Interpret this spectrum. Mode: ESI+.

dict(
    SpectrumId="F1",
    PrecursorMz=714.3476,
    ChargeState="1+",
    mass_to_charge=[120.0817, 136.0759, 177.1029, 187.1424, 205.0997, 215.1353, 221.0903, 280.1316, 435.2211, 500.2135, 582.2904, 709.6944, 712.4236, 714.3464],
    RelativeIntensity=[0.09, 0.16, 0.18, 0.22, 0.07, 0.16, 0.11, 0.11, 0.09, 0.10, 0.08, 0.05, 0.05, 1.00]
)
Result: Formula C38H42F3N9O2 ([M+H]+), rings plus double bonds: 21. No structure assigned. RT = 3.2 min.
Peaks: 205.0997 = C6H11F2N6+; 714.3464 = C38H43F3N9O2+ (precursor)

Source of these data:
Organism: Mus musculus
Acquired on: maXis
Study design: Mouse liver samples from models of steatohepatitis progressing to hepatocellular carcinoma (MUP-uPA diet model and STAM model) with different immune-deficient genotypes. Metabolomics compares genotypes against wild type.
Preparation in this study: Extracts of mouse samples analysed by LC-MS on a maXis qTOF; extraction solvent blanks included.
Genotype: wild type
Model: MUP-uPA
Project: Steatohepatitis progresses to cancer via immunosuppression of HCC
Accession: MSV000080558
